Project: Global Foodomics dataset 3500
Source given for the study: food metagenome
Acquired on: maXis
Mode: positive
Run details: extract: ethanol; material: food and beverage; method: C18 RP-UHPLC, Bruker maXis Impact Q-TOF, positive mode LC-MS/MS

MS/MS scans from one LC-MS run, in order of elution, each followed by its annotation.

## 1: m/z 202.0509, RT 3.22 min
{130.0666, 1.00} C9H8N+ loss of C2O3
{158.0604, 0.69} C10H8NO+ loss of CO2
{202.0516, 0.27} precursor
{103.0547, 0.22} C8H7+ loss of C3HNO3
{174.0572, 0.17} C10H8NO2+ loss of CO
{128.0509, 0.14} C9H6N+ loss of C2H2O3
{131.0677, 0.08}
{77.0405, 0.07}
{146.0617, 0.06} C9H8NO+ loss of C2O2
{120.0444, 0.06} C7H6NO+ loss of C4H2O2
{160.0642, 0.05}
{92.0492, 0.05}
{129.0527, 0.05}
{156.0440, 0.05}
{156.0810, 0.04}
{109.0629, 0.03}
{137.0982, 0.03}
{159.0636, 0.03}
{82.0733, 0.03}
{98.9864, 0.03}
Annotation: Ion formula C11H8NO3+; adduct and structure open.

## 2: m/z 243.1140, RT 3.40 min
{198.0922, 1.00} C13H12NO+ loss of CH3NO
{183.0687, 0.25} C12H9NO+•
{158.0604, 0.14} C10H8NO+ loss of C4H7NO
{199.0953, 0.11}
{197.1084, 0.10} C13H13N2+ loss of CH2O2
{215.1192, 0.09} C13H15N2O+ loss of CO
{180.0820, 0.08} C13H10N+ loss of CH5NO2
{223.1242, 0.06}
{172.0760, 0.06} C11H10NO+ loss of C3H5NO
{186.0913, 0.06}
{170.0971, 0.06} C12H12N+ loss of C2H3NO2
{241.1342, 0.05}
{184.0746, 0.04}
{170.0601, 0.04}
{146.0606, 0.04}
{132.0457, 0.03}
Annotation: Ion formula C14H15N2O2+; adduct and structure open.

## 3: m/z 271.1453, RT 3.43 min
{172.0765, 1.00} C11H10NO+ loss of C5H9NO
{202.0864, 0.39} C12H12NO2+ loss of C4H7N
{253.1364, 0.21} C16H17N2O+ loss of H2O
{173.0804, 0.21}
{227.1202, 0.19} C14H15N2O+ loss of C2H4O
{158.0613, 0.13} C10H8NO+ loss of C6H11NO
{159.0688, 0.13} C10H9NO+•
{200.0704, 0.12}
{271.1433, 0.09} precursor
{105.0707, 0.06} C8H9+ loss of C8H10N2O2
{184.0763, 0.05} C12H10NO+ loss of C4H9NO
{111.0473, 0.05}
{203.0906, 0.05}
{183.0663, 0.05}
{157.0851, 0.05}
{199.0563, 0.05}
{211.0956, 0.05}
{213.0438, 0.04}
{252.1433, 0.04}
{269.1304, 0.04}
{70.0671, 0.04}
{227.0814, 0.04}
{91.0557, 0.04}
{149.0960, 0.04}
{186.0969, 0.03}
Annotation: Ion C16H19N2O2+, likely [M+H]+ of C16H18N2O2; structure open.

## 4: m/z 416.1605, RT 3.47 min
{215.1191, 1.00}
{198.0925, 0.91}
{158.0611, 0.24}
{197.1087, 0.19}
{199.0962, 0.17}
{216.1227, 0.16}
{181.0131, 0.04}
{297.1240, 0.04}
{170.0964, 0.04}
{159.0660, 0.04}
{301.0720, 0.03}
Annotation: No annotation.

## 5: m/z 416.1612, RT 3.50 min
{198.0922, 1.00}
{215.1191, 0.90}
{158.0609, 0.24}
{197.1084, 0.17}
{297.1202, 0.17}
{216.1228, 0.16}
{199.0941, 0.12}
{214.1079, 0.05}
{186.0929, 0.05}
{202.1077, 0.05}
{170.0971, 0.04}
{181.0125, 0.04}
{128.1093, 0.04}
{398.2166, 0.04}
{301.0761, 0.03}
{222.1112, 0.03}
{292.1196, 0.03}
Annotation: No annotation.

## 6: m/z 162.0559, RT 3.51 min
{162.0557, 1.00} precursor
{116.0503, 0.93} C8H6N+ loss of CH2O2
{144.0451, 0.58} C9H6NO+ loss of H2O
{89.0392, 0.21} C7H5+ loss of C2H3NO2
{90.0364, 0.07}
{91.0562, 0.07}
{120.0484, 0.07}
{117.0528, 0.07}
{145.0465, 0.07}
{123.0798, 0.06}
{103.0562, 0.06}
{117.0702, 0.05}
Annotation: Ion C9H8NO2+, likely [M+H]+ of C9H7NO2; structure open.

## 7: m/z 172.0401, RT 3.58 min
{116.0503, 1.00} C8H6N+ loss of C2O2
{89.0396, 0.48} C7H5+ loss of C3HNO2
{144.0453, 0.41} C9H6NO+ loss of CO
{172.0403, 0.29} precursor
{128.0503, 0.18} C9H6N+ loss of CO2
{117.0534, 0.09}
{145.0486, 0.04}
{90.0416, 0.04}
Annotation: Ion formula C10H6NO2+; adduct and structure open.

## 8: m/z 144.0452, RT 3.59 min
{116.0499, 1.00} C8H6N+ loss of CO
{89.0398, 0.88} C7H5+ loss of C2HNO
{144.0444, 0.58} precursor
{117.0538, 0.22}
{128.0508, 0.10}
{134.0591, 0.06}
{67.0565, 0.05}
{90.0434, 0.04}
{120.0460, 0.04}
Annotation: Ion formula C9H6NO+; adduct and structure open. Co-elutes with 7, which gives this ion as a fragment: possibly formed in the source.

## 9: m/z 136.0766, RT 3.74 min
{91.0554, 1.00} C7H7+ loss of CH3NO
{118.0666, 0.52} C8H8N+ loss of H2O
{117.0588, 0.44} C8H7N+•
{65.0402, 0.11}
{119.0708, 0.08}
{92.0596, 0.08}
{116.0511, 0.05}
{94.0657, 0.05} C6H8N+ loss of C2H2O
{90.0471, 0.04}
{120.0451, 0.03}
Annotation: Ion formula C8H10NO+; adduct and structure open.

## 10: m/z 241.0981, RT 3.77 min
{241.0982, 1.00} precursor
{213.1035, 0.23} C13H13N2O+ loss of CO
{162.0559, 0.11} C9H8NO2+ loss of C5H5N
{144.0454, 0.10} C9H6NO+ loss of C5H7NO
{213.0669, 0.09} C12H9N2O2+ loss of C2H4
{185.0723, 0.05} C11H9N2O+ loss of C3H4O
{156.0455, 0.05} C10H6NO+ loss of C4H7NO
{239.0827, 0.04}
{184.0757, 0.04} C12H10NO+ loss of C2H3NO
{196.0766, 0.04} C13H10NO+ loss of CH3NO
{172.0765, 0.03} C11H10NO+ loss of C3H3NO
{214.1063, 0.03}
{170.0609, 0.02} C11H8NO+ loss of C3H5NO
{199.0512, 0.02} C11H7N2O2+ loss of C3H6
{158.0608, 0.02} C10H8NO+ loss of C4H5NO
{168.0818, 0.02} C12H10N+ loss of C2H3NO2
{171.0569, 0.02} C10H7N2O+ loss of C4H6O
{224.0951, 0.02}
{211.0879, 0.02} C13H11N2O+ loss of CH2O
{185.1080, 0.02} C12H13N2+ loss of C2O2
{223.0871, 0.01} C14H11N2O+ loss of H2O
{130.0300, 0.01}
{116.0506, 0.01} C8H6N+ loss of C6H7NO2
{145.0500, 0.01}
{174.0558, 0.01} C10H8NO2+ loss of C4H5N
{144.0813, 0.01} C10H10N+ loss of C4H3NO2
{163.0585, 0.01}
{130.0662, 0.01} C9H8N+ loss of C5H5NO2
{183.0694, 0.01}
{146.0606, 0.01} C9H8NO+ loss of C5H5NO
{156.0814, 0.01} C11H10N+ loss of C3H3NO2
{120.0455, 0.01}
{198.0809, 0.01}
{214.0715, 0.01}
{160.0401, 0.01}
{132.0451, 0.01}
Annotation: Ion formula C14H13N2O2+; adduct and structure open.

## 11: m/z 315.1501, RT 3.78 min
{315.1506, 1.00} precursor
{287.1556, 0.11} C20H19N2+ loss of CO
{285.1401, 0.06} C20H17N2+ loss of CH2O
{288.1570, 0.03}
{260.1450, 0.01} C19H18N+ loss of C2HNO
{286.1459, 0.01}
{209.1083, 0.01} C14H13N2+ loss of C7H6O
{302.0438, 0.01}
{258.1166, 0.01}
{297.1377, 0.01}
{259.1234, 0.01} C18H15N2+ loss of C3H4O
{257.1070, 0.01}
{246.1255, 0.01}
{261.1465, 0.01}
Annotation: Ion formula C21H19N2O+; adduct and structure open.

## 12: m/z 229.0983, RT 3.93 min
{229.0985, 1.00} precursor
{120.0457, 0.52} C7H6NO+ loss of C6H7NO
{110.0615, 0.20} C6H8NO+ loss of C7H5NO
{211.0877, 0.13} C13H11N2O+ loss of H2O
{212.0718, 0.06} C13H10NO2+ loss of NH3
{200.0721, 0.06} C12H10NO2+ loss of CH3N
{92.0512, 0.04} C6H6N+ loss of C7H7NO2
{166.0669, 0.04} C12H8N+ loss of CH5NO2
{184.0766, 0.04} C12H10NO+ loss of CH3NO
{111.0646, 0.03}
{146.0231, 0.02}
{172.0757, 0.02}
Annotation: Ion C13H13N2O2+, likely [M+H]+ of C13H12N2O2; structure open.
